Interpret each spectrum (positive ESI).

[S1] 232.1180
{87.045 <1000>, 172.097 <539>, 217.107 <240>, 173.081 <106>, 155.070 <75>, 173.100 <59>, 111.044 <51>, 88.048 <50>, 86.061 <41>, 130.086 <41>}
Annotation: Peaks explained: 173.081 C8H13O4+, 172.097 C8H14NO3+, 155.070 C8H11O3+, 87.045 C4H7O2+. C10H18NO5+; most likely C10H17NO5 as [M+H]+. No structure assigned. Likely class: Carboxylic acids and derivatives. RT = 2.2 min.
Chance of each structure for C10H17NO5 [M+H]+: 2-[acetyl(2-acetyloxyethyl)amino]ethyl acetate, CC(=O)OCCN(CCOC(C)=O)C(C)=O, p=16%; something else, p=84%

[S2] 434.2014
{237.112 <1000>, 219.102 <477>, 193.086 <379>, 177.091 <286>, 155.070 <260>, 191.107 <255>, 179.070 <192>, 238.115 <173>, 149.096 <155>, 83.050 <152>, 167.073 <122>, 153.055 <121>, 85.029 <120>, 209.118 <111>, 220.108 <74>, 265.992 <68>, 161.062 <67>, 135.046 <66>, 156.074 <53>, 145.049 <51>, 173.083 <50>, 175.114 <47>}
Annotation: C19H32NO10+; most likely C19H28O10 as [M+NH4]+. No structure assigned. RT = 2.1 min

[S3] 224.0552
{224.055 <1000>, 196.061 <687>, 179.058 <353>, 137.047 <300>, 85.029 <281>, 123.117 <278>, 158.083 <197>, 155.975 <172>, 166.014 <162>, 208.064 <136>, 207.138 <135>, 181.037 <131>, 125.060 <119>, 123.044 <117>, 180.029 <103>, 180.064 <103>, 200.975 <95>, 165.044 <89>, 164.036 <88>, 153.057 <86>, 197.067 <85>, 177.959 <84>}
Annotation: Main product ions: 196.061 C9H10NO4+, 166.014 C7H4NO4+, 85.029 C4H5O2+. Composition C10H10NO5+; not identified further. RT = 2.2 min

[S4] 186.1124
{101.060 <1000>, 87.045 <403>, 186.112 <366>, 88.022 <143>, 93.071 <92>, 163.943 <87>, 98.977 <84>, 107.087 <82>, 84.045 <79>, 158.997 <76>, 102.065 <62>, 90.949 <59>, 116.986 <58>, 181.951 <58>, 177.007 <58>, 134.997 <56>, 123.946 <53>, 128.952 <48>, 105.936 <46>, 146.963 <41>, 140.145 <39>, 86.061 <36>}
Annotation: Composition C9H16NO3+; not identified further. RT = 2.2 min

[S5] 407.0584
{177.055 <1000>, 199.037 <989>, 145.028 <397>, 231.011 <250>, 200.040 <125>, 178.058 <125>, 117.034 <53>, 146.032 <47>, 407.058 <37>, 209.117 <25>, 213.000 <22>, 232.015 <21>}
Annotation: C16H16NaO11+; most likely C16H16O11 as [M+Na]+. No structure assigned. RT = 2.1 min.
Chance of each structure for C16H16O11 [M+Na]+: 2-Feruloylhydroxycitric acid, COc1cc(C=CC(=O)OC(C(=O)O)C(O)(CC(=O)O)C(=O)O)ccc1O, p=45%; something else, p=55%

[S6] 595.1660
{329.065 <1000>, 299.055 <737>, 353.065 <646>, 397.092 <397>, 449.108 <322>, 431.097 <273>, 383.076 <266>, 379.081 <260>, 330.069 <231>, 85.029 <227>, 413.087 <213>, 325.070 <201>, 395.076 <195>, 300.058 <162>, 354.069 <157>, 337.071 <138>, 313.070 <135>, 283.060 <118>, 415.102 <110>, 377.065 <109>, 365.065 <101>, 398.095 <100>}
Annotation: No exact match. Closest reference: Neoeriocitrin, CC1OC(OC2C(Oc3cc(O)c4c(c3)OC(c3ccc(O)c(O)c3)CC4=O)OC(CO)C(O)C2O)C(O)C(O)C1O ([M+H-H2O]+ 579.1708), shifted by +15.9949 (+O). Ion formula C27H31O15+. Most simply an extra oxygen (hydroxylated or oxidized form), position undetermined. The formula is firmer than the structure. RT = 2.1 min

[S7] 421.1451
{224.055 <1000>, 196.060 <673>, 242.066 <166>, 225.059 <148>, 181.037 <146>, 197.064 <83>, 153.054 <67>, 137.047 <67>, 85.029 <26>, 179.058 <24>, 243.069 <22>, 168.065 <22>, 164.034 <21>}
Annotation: Composition C16H25N2O11+; not identified further. Likely class: Organooxygen compounds. RT = 2.1 min

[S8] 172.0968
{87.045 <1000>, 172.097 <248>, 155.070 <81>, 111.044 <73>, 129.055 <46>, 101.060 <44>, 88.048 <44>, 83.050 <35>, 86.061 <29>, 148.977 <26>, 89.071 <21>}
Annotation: Composition C8H14NO3+; not identified further. RT = 2.2 min

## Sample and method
Sample origin: Zea mays
Mass spectrometer: Q-Exactive
Study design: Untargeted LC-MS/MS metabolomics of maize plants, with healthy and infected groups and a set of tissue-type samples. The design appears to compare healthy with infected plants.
Health: infected
Method: Q-Exactive LC-MS/MS
Dataset: 3D-Maize I
